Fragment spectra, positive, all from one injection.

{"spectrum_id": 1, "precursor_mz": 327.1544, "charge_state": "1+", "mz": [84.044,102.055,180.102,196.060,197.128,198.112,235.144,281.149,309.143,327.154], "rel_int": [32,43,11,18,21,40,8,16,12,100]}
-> Ion formula C15H23N2O6+; adduct and structure open. (p = 0.99). Eluted at 184 s.
Assigned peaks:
- m/z 327.154 precursor
- m/z 309.143 C15H21N2O5+ (H2O lost)
- m/z 281.149 C14H21N2O4+ (CH2O2 lost)
- m/z 235.144 C13H19N2O2+ (C2H4O4 lost)
- m/z 198.112 C10H16NO3+
- m/z 197.128 C10H17N2O2+
- m/z 196.060 C9H10NO4+
- m/z 180.102 C10H14NO2+
- m/z 102.055 C4H8NO2+
- m/z 84.044 C4H6NO+

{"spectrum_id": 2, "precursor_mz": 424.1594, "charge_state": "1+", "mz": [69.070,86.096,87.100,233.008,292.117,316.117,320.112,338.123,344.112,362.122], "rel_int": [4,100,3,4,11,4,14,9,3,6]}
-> C20H26NO9+; most likely C20H25NO9 as [M+H]+. No structure assigned. (p = 0.95). Eluted at 203 s.
Assigned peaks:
- m/z 362.122 C18H20NO7+ (C2H6O2 lost)
- m/z 338.123 C16H20NO7+ (C4H6O2 lost)
- m/z 320.112 C16H18NO6+
- m/z 292.117 C15H18NO5+
- m/z 86.096 C5H12N+
- m/z 69.070 C5H9+

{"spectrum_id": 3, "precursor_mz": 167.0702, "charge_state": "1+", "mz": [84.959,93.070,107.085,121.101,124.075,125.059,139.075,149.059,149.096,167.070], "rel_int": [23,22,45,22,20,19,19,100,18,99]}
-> Ion formula C9H11O3+; adduct and structure open. (p = 1.00). Eluted at 198 s.
Assigned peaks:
- m/z 167.070 precursor
- m/z 149.059 C9H9O2+ (H2O lost)
- m/z 139.075 C8H11O2+ (CO lost)
- m/z 125.059 C7H9O2+ (C2H2O lost)
- m/z 93.070 C7H9+ (C2H2O3 lost)

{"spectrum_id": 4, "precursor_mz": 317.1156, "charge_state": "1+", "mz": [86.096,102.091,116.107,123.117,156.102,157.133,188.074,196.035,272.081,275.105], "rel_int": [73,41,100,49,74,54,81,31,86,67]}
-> C13H21N2O5S+; most likely C13H20N2O5S as [M+H]+. No structure assigned. (p = 0.91). Eluted at 173 s.
Assigned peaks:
- m/z 275.105 C11H19N2O4S+ (C2H2O lost)
- m/z 188.074 C8H14NO2S+
- m/z 157.133 C8H17N2O+
- m/z 156.102 C8H14NO2+
- m/z 123.117 C9H15+
- m/z 116.107 C6H14NO+
- m/z 102.091 C5H12NO+
- m/z 86.096 C5H12N+

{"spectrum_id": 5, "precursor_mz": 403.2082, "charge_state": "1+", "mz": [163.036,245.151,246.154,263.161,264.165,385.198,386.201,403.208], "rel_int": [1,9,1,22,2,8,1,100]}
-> C21H32NaO6+; most likely C21H32O6 as [M+Na]+. No structure assigned. (p = 0.97). Eluted at 192 s.
Assigned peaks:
- m/z 403.208 precursor
- m/z 385.198 C21H30NaO5+ (H2O lost)
- m/z 263.161 C14H24NaO3+
- m/z 245.151 C14H22NaO2+
- m/z 163.036 C7H8NaO3+

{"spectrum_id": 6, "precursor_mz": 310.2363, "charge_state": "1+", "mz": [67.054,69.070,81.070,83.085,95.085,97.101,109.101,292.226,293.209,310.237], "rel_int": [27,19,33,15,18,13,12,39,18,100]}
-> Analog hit: bempedoic acid | CC(C)(CCCCCC(O)CCCCCC(C)(C)C(=O)O)C(=O)O | [M+H-2H2O]+ | delta +0.9952 | +N -CH. That gives C18H32NO3+. The formula is firmer than the structure. Eluted at 10 s.
Assigned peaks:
- m/z 310.237 precursor
- m/z 292.226 C18H30NO2+ (H2O lost)
- m/z 109.101 C8H13+
- m/z 97.101 C7H13+
- m/z 95.085 C7H11+
- m/z 83.085 C6H11+
- m/z 81.070 C6H9+
- m/z 69.070 C5H9+
- m/z 67.054 C5H7+

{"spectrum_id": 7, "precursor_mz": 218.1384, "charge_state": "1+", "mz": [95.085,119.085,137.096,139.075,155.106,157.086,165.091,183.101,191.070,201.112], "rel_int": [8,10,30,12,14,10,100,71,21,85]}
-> Ion formula C10H20NO4+; adduct and structure open. (p = 1.00). Eluted at 193 s.
Assigned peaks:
- m/z 201.112 C10H17O4+ (NH3 lost)
- m/z 183.101 C10H15O3+ (H2O + NH3 lost)
- m/z 165.091 C10H13O2+ (2 H2O + NH3 lost)
- m/z 157.086 C8H13O3+ (C2H7NO lost)
- m/z 155.106 C9H15O2+ (CH5NO2 lost)
- m/z 139.075 C8H11O2+ (C2H9NO2 lost)
- m/z 137.096 C9H13O+ (CH7NO3 lost)
- m/z 119.085 C9H11+ (CH9NO4 lost)
- m/z 95.085 C7H11+

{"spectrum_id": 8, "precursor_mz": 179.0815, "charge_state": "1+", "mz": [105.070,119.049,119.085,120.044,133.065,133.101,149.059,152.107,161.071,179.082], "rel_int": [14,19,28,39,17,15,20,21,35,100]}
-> Ion formula C9H11N2O2+; adduct and structure open. (p = 1.00). Eluted at 177 s.
Assigned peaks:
- m/z 179.082 precursor
- m/z 161.071 C9H9N2O+ (H2O lost)
- m/z 120.044 C7H6NO+ (C2H5NO lost)
- m/z 119.049 C8H7O+ (CH4N2O lost)
- m/z 105.070 C8H9+ (CH2N2O2 lost)

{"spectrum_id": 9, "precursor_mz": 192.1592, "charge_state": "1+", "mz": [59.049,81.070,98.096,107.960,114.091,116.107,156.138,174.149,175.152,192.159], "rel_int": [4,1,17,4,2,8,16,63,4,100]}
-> Neutral formula C9H21NO3 ([M+H]+); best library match Triisopropanolamine, SMILES CC(O)CN(CC(C)O)CC(C)O. Eluted at 17 s.
Assigned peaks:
- m/z 192.159 precursor
- m/z 174.149 C9H20NO2+ (H2O lost)
- m/z 156.138 C9H18NO+ (2 H2O lost)
- m/z 116.107 C6H14NO+ (C3H8O2 lost)
- m/z 114.091 C6H12NO+ (C3H10O2 lost)
- m/z 98.096 C6H12N+ (C3H10O3 lost)
- m/z 81.070 C6H9+
- m/z 59.049 C3H7O+

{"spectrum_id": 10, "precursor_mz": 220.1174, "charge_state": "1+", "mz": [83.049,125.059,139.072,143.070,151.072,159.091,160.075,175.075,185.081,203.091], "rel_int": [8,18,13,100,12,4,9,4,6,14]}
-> C9H18NO5+; most likely C9H14O5 as [M+NH4]+. No structure assigned. (p = 0.99). Eluted at 140 s.
Assigned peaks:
- m/z 203.091 C9H15O5+ (NH3 lost)
- m/z 185.081 C9H13O4+ (H2O + NH3 lost)
- m/z 143.070 C7H11O3+ (C2H7NO2 lost)
- m/z 125.059 C7H9O2+ (C2H9NO3 lost)
- m/z 83.049 C5H7O+

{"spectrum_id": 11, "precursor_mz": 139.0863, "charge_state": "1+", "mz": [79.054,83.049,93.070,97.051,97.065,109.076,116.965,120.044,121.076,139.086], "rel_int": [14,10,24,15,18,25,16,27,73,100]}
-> Ion formula C7H11N2O+; adduct and structure open. (p = 0.97). Eluted at 35 s.
Assigned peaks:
- m/z 139.086 precursor
- m/z 121.076 C7H9N2+ (H2O lost)
- m/z 109.076 C6H9N2+ (CH2O lost)
- m/z 97.065 C6H9O+ (CH2N2 lost)
- m/z 83.049 C5H7O+ (C2H4N2 lost)
- m/z 79.054 C6H7+ (CH4N2O lost)

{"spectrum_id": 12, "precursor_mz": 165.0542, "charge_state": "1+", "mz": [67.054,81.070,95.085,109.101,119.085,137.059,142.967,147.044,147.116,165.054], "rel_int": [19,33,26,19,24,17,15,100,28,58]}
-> Ion formula C9H9O3+; adduct and structure open. (p = 1.00). Eluted at 8 s.
Assigned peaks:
- m/z 165.054 precursor
- m/z 147.044 C9H7O2+ (H2O lost)
- m/z 137.059 C8H9O2+ (CO lost)
- m/z 81.070 C6H9+ (C3O3 lost)
- m/z 67.054 C5H7+ (C4H2O3 lost)

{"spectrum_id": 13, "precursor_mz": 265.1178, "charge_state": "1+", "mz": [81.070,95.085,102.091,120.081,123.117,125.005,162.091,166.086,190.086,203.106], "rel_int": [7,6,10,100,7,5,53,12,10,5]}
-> C13H17N2O4+; most likely C13H16N2O4 as [M+H]+. No structure assigned. Likely class: Carboxylic acids and derivatives. (p = 0.98). Eluted at 152 s.
Chance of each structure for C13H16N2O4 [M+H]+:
- 2-[(2-acetamidoacetyl)amino]-3-phenylpropanoic acid, CC(=O)NCC(=O)NC(Cc1ccccc1)C(=O)O, p=0.16
- 2-[[(2S)-2-acetamido-3-phenylpropanoyl]amino]acetic acid, CC(=O)NC(Cc1ccccc1)C(=O)NCC(=O)O, p=0.09
- something else, p=0.75
Assigned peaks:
- m/z 190.086 C11H12NO2+ (C2H5NO2 lost)
- m/z 166.086 C9H12NO2+ (C4H5NO2 lost)
- m/z 162.091 C10H12NO+
- m/z 123.117 C9H15+
- m/z 120.081 C8H10N+
- m/z 102.091 C5H12NO+
- m/z 95.085 C7H11+
- m/z 81.070 C6H9+

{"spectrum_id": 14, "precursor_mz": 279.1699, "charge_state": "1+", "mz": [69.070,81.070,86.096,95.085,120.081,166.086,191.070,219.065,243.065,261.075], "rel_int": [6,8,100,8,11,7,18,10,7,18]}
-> C15H23N2O3+; most likely C15H22N2O3 as [M+H]+. No structure assigned. Likely class: Carboxylic acids and derivatives. (p = 0.98). Eluted at 171 s.
Assigned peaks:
- m/z 191.070 C11H11O3+ (C4H12N2 lost)
- m/z 166.086 C9H12NO2+
- m/z 120.081 C8H10N+
- m/z 95.085 C7H11+
- m/z 86.096 C5H12N+
- m/z 81.070 C6H9+
- m/z 69.070 C5H9+

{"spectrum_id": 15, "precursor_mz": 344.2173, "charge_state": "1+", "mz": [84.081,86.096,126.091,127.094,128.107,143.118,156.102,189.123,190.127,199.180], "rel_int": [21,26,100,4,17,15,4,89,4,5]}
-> C16H30N3O5+; most likely C16H29N3O5 as [M+H]+. No structure assigned. Likely class: Carboxylic acids and derivatives. (p = 1.00). Eluted at 177 s.
Chance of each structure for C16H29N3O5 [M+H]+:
- CC(=O)NCCCCC(NC(=O)C(CC(C)C)NC(C)=O)C(=O)O (in silico), p=0.15
- CCC(C)C(NC(C)=O)C(=O)NC(CCCCNC(C)=O)C(=O)O (in silico), p=0.04
- something else, p=0.81
Assigned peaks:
- m/z 199.180 C11H23N2O+
- m/z 189.123 C8H17N2O3+
- m/z 156.102 C8H14NO2+
- m/z 143.118 C7H15N2O+
- m/z 128.107 C7H14NO+
- m/z 126.091 C7H12NO+
- m/z 86.096 C5H12N+
- m/z 84.081 C5H10N+

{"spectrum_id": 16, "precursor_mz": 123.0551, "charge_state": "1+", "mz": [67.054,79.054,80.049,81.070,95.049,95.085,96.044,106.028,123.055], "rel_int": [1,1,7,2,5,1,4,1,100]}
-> Ion formula C6H7N2O+; adduct and structure open. Likely class: Pyridines and derivatives. (p = 1.00). Eluted at 26 s.
Assigned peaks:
- m/z 123.055 precursor
- m/z 106.028 C6H4NO+ (NH3 lost)
- m/z 96.044 C5H6NO+ (HCN lost)
- m/z 80.049 C5H6N+ (HNCO lost)
- m/z 67.054 C5H7+ (CN2O lost)

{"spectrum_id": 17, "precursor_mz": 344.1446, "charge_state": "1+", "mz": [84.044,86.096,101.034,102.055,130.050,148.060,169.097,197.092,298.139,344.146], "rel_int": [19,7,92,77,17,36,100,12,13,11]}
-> C14H22N3O7+; most likely C14H21N3O7 as [M+H]+. No structure assigned. Likely class: Carboxylic acids and derivatives. (p = 0.99). Eluted at 166 s.
Assigned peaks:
- m/z 344.146 precursor
- m/z 298.139 C13H20N3O5+ (CH2O2 lost)
- m/z 197.092 C9H13N2O3+
- m/z 169.097 C8H13N2O2+
- m/z 148.060 C5H10NO4+
- m/z 130.050 C5H8NO3+
- m/z 102.055 C4H8NO2+
- m/z 101.034 C3H5N2O2+
- m/z 86.096 C5H12N+
- m/z 84.044 C4H6NO+

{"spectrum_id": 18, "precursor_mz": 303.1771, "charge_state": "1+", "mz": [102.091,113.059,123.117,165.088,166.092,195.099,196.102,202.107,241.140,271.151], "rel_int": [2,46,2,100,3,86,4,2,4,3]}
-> C11H23N6O4, [M]+: COCN(COC)c1nc(N)nc(N(COC)COC)[nH+]1 or an isomer (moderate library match). Eluted at 184 s.
Assigned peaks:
- m/z 271.151 C10H19N6O3+ (CH4O lost)
- m/z 241.140 C9H17N6O2+ (C2H6O2 lost)
- m/z 165.088 C6H9N6+

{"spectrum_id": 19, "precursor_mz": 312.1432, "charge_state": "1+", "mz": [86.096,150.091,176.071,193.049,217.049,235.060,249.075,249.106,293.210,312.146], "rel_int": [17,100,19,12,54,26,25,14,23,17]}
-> Ion formula C15H22NO6+; adduct and structure open. (p = 0.99). Eluted at 182 s.
Assigned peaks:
- m/z 312.146 precursor
- m/z 249.075 C13H13O5+ (C2H9NO lost)
- m/z 235.060 C12H11O5+ (C3H11NO lost)
- m/z 217.049 C12H9O4+ (C3H13NO2 lost)
- m/z 193.049 C10H9O4+
- m/z 176.071 C10H10NO2+
- m/z 150.091 C9H12NO+
- m/z 86.096 C5H12N+

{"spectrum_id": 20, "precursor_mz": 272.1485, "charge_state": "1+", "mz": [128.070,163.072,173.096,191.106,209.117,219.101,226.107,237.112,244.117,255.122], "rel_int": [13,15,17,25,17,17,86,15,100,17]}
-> Ion formula C13H22NO5+; adduct and structure open. (p = 1.00). Eluted at 178 s.
Assigned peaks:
- m/z 255.122 C13H19O5+ (NH3 lost)
- m/z 244.117 C11H18NO5+ (C2H4 lost)
- m/z 237.112 C13H17O4+ (H2O + NH3 lost)
- m/z 226.107 C11H16NO4+ (C2H6O lost)
- m/z 219.101 C13H15O3+ (2 H2O + NH3 lost)
- m/z 209.117 C12H17O3+ (CH5NO2 lost)
- m/z 191.106 C12H15O2+ (CH7NO3 lost)
- m/z 173.096 C12H13O+ (CH9NO4 lost)

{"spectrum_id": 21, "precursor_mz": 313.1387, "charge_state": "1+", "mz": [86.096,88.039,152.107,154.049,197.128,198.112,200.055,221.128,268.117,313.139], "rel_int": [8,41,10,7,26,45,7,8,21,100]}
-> Ion formula C14H21N2O6+; adduct and structure open. Likely class: Carboxylic acids and derivatives. (p = 0.99). Eluted at 172 s.
Assigned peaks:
- m/z 313.139 precursor
- m/z 268.117 C13H18NO5+ (CH3NO lost)
- m/z 221.128 C12H17N2O2+ (C2H4O4 lost)
- m/z 200.055 C8H10NO5+
- m/z 198.112 C10H16NO3+
- m/z 197.128 C10H17N2O2+
- m/z 154.049 C7H8NO3+
- m/z 152.107 C9H14NO+
- m/z 88.039 C3H6NO2+
- m/z 86.096 C5H12N+

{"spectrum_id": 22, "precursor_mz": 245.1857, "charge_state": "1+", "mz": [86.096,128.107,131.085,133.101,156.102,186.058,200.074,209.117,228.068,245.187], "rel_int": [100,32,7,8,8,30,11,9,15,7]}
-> C12H25N2O3+; most likely C12H24N2O3 as [M+H]+. No structure assigned. Likely class: Carboxylic acids and derivatives. (p = 0.90). Eluted at 162 s.
Chance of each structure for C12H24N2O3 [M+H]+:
- Leucylleucine, CC(C)CC(N)C(=O)NC(CC(C)C)C(=O)O, p=0.07
- H-Leu-Ile-OH, CCC(C)C(NC(=O)C(N)CC(C)C)C(=O)O, p=0.04
- something else, p=0.89
Assigned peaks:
- m/z 245.187 precursor
- m/z 156.102 C8H14NO2+ (C4H11NO lost)
- m/z 133.101 C10H13+
- m/z 131.085 C10H11+
- m/z 128.107 C7H14NO+
- m/z 86.096 C5H12N+

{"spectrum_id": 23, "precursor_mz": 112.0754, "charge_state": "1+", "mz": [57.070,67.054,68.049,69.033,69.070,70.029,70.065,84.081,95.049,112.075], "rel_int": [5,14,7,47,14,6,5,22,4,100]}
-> Ion formula C6H10NO+; adduct and structure open. (p = 1.00). Eluted at 189 s.
Assigned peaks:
- m/z 112.075 precursor
- m/z 95.049 C6H7O+ (NH3 lost)
- m/z 84.081 C5H10N+ (CO lost)
- m/z 70.065 C4H8N+ (C2H2O lost)
- m/z 70.029 C3H4NO+ (C3H6 lost)
- m/z 69.070 C5H9+ (HNCO lost)
- m/z 69.033 C4H5O+ (C2H5N lost)
- m/z 68.049 C4H6N+ (C2H4O lost)
- m/z 67.054 C5H7+ (CH3NO lost)
- m/z 57.070 C4H9+ (C2HNO lost)

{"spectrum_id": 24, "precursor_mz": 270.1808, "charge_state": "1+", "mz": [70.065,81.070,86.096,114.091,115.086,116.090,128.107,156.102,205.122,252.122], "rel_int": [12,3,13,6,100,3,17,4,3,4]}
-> C13H24N3O3+; most likely C13H23N3O3 as [M+H]+. No structure assigned. (p = 0.75). Eluted at 165 s.
Assigned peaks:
- m/z 156.102 C8H14NO2+
- m/z 128.107 C7H14NO+
- m/z 115.086 C5H11N2O+
- m/z 114.091 C6H12NO+
- m/z 86.096 C5H12N+
- m/z 70.065 C4H8N+

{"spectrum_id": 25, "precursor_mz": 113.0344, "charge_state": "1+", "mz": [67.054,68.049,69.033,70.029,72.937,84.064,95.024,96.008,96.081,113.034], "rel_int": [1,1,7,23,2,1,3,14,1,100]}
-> C4H4N2O2, seen as [M+H]+. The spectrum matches Uracil, O=c1cc[nH]c(=O)[nH]1 (MSI level 2). Eluted at 16 s.
Assigned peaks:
- m/z 113.034 precursor
- m/z 96.008 C4H2NO2+ (NH3 lost)
- m/z 95.024 C4H3N2O+ (H2O lost)
- m/z 70.029 C3H4NO+ (HNCO lost)

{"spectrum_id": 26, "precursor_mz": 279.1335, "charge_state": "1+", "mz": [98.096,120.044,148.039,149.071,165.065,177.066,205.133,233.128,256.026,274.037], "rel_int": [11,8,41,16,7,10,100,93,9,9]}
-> Best ion formula, uncertain: C14H19N2O4+. (p = 0.69). Eluted at 195 s.
Assigned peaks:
- m/z 233.128 C13H17N2O2+ (CH2O2 lost)
- m/z 205.133 C12H17N2O+ (C2H2O3 lost)
- m/z 177.066 C9H9N2O2+
- m/z 165.065 C8H9N2O2+
- m/z 149.071 C8H9N2O+
- m/z 148.039 C8H6NO2+
- m/z 120.044 C7H6NO+
- m/z 98.096 C6H12N+

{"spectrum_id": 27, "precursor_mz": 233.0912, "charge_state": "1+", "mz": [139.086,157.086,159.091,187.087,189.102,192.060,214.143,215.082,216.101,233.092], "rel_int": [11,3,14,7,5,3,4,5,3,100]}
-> C12H13N2O3+; most likely C12H12N2O3 as [M+H]+. No structure assigned. (p = 0.85). Eluted at 192 s.
Assigned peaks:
- m/z 233.092 precursor
- m/z 215.082 C12H11N2O2+ (H2O lost)
- m/z 189.102 C11H13N2O+ (CO2 lost)
- m/z 187.087 C11H11N2O+ (CH2O2 lost)
- m/z 159.091 C10H11N2+ (C2H2O3 lost)

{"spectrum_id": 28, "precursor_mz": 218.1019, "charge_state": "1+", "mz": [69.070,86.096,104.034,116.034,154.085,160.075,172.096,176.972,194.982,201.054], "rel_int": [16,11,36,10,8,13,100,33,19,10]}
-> C9H16NO5+; most likely C9H15NO5 as [M+H]+. No structure assigned. Likely class: Carboxylic acids and derivatives. (p = 0.98). Eluted at 130 s.
Assigned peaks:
- m/z 172.096 C8H14NO3+ (CH2O2 lost)
- m/z 154.085 C8H12NO2+ (CH2O2 + H2O lost)
- m/z 116.034 C4H6NO3+
- m/z 104.034 C3H6NO3+
- m/z 86.096 C5H12N+
- m/z 69.070 C5H9+

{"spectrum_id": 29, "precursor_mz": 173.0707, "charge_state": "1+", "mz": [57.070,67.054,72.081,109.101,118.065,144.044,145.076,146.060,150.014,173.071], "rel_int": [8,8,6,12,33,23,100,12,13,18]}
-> Ion formula C10H9N2O+; adduct and structure open. (p = 0.98). Eluted at 175 s.
Assigned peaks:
- m/z 173.071 precursor
- m/z 146.060 C9H8NO+ (HCN lost)
- m/z 145.076 C9H9N2+ (CO lost)
- m/z 144.044 C9H6NO+ (CH3N lost)
- m/z 118.065 C8H8N+ (C2HNO lost)

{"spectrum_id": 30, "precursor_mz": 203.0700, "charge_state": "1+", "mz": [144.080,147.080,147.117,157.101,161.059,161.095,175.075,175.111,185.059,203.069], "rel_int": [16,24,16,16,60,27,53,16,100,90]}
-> Best ion formula, uncertain: C12H11O3+. (p = 0.81). Eluted at 12 s.
Assigned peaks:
- m/z 203.069 precursor
- m/z 185.059 C12H9O2+ (H2O lost)
- m/z 175.075 C11H11O2+ (CO lost)
- m/z 161.059 C10H9O2+ (C2H2O lost)
- m/z 147.080 C10H11O+ (C2O2 lost)

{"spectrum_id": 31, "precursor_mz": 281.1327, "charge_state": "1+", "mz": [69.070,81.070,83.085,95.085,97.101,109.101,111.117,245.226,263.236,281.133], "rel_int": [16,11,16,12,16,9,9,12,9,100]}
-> C9H18N6NaO3+; most likely C9H18N6O3 as [M+Na]+. No structure assigned. Another ion of the same compound would help confirm this. (p = 0.90). Eluted at 93 s.
Assigned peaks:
- m/z 281.133 precursor
- m/z 69.070 C5H9+

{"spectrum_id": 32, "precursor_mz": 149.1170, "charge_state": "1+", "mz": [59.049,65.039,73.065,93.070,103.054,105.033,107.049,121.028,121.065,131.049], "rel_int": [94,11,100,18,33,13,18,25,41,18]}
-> C7H17O3+; most likely C7H16O3 as [M+H]+. No structure assigned. Likely class: Organooxygen compounds. (p = 0.93). Eluted at 92 s.
Assigned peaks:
- m/z 73.065 C4H9O+ (C3H8O2 lost)
- m/z 65.039 C5H5+ (C2H12O3 lost)
- m/z 59.049 C3H7O+ (C4H10O2 lost)

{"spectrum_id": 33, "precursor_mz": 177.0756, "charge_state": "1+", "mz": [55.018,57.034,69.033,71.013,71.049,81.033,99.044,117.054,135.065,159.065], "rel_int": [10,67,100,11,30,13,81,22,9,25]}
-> Ion formula C7H13O5+; adduct and structure open. (p = 1.00). Eluted at 20 s.
Assigned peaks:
- m/z 159.065 C7H11O4+ (H2O lost)
- m/z 135.065 C5H11O4+ (C2H2O lost)
- m/z 117.054 C5H9O3+ (C2H4O2 lost)
- m/z 99.044 C5H7O2+ (C2H6O3 lost)
- m/z 81.033 C5H5O+ (C2H8O4 lost)
- m/z 71.049 C4H7O+
- m/z 71.013 C3H3O2+
- m/z 69.033 C4H5O+
- m/z 57.034 C3H5O+
- m/z 55.018 C3H3O+

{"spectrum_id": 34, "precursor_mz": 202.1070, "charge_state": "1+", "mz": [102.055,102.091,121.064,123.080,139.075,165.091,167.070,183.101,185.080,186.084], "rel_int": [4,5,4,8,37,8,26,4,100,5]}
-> Ion formula C9H16NO4+; adduct and structure open. (p = 1.00). Eluted at 130 s.
Assigned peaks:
- m/z 185.080 C9H13O4+ (NH3 lost)
- m/z 167.070 C9H11O3+ (H2O + NH3 lost)
- m/z 139.075 C8H11O2+ (CH5NO2 lost)
- m/z 123.080 C8H11O+ (CH5NO3 lost)

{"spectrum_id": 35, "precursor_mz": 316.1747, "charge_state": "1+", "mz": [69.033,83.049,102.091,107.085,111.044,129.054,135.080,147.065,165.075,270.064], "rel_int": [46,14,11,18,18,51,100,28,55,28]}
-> C15H26NO6+; most likely C15H22O6 as [M+NH4]+. No structure assigned. (p = 0.98). Eluted at 200 s.
Assigned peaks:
- m/z 165.075 C6H13O5+
- m/z 147.065 C6H11O4+
- m/z 135.080 C9H11O+
- m/z 129.054 C6H9O3+
- m/z 111.044 C6H7O2+
- m/z 107.085 C8H11+
- m/z 83.049 C5H7O+
- m/z 69.033 C4H5O+

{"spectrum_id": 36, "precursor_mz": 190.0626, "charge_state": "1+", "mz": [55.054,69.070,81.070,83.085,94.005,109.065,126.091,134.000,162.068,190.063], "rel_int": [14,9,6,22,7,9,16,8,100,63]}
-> Ion formula C8H13ClNO2+; adduct and structure open. (p = 0.97). Eluted at 4 s.
Assigned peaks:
- m/z 190.063 precursor
- m/z 162.068 C7H13ClNO+ (CO lost)
- m/z 134.000 C4H5ClNO2+ (C4H8 lost)
- m/z 126.091 C7H12NO+ (CHClO lost)
- m/z 109.065 C7H9O+ (CH4ClNO lost)
- m/z 94.005 C2H5ClNO+ (C6H8O lost)
- m/z 83.085 C6H11+
- m/z 81.070 C6H9+
- m/z 69.070 C5H9+
- m/z 55.054 C4H7+

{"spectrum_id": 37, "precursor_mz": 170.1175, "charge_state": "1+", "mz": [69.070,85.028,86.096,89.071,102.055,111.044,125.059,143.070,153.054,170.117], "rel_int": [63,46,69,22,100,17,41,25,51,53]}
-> Ion formula C9H16NO2+; adduct and structure open. (p = 0.99). Eluted at 199 s.
Assigned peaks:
- m/z 170.117 precursor
- m/z 125.059 C7H9O2+ (C2H7N lost)
- m/z 111.044 C6H7O2+ (C3H9N lost)
- m/z 102.055 C4H8NO2+ (C5H8 lost)
- m/z 86.096 C5H12N+ (C4H4O2 lost)
- m/z 85.028 C4H5O2+ (C5H11N lost)
- m/z 69.070 C5H9+

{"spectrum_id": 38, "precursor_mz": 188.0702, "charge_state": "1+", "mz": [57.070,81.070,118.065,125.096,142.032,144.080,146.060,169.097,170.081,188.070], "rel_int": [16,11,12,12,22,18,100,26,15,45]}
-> Ion formula C11H10NO2+; adduct and structure open. (p = 0.99). Eluted at 49 s.
Assigned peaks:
- m/z 188.070 precursor
- m/z 146.060 C9H8NO+ (C2H2O lost)
- m/z 144.080 C10H10N+ (CO2 lost)
- m/z 118.065 C8H8N+ (C3H2O2 lost)

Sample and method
Species: Alternaria
MS platform: Q Exactive
Material: fungal culture extract
Method: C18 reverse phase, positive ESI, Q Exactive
Extract: ethyl acetate
Time: 3 weeks
Project: Chemical and Genetic Fungal Diversity
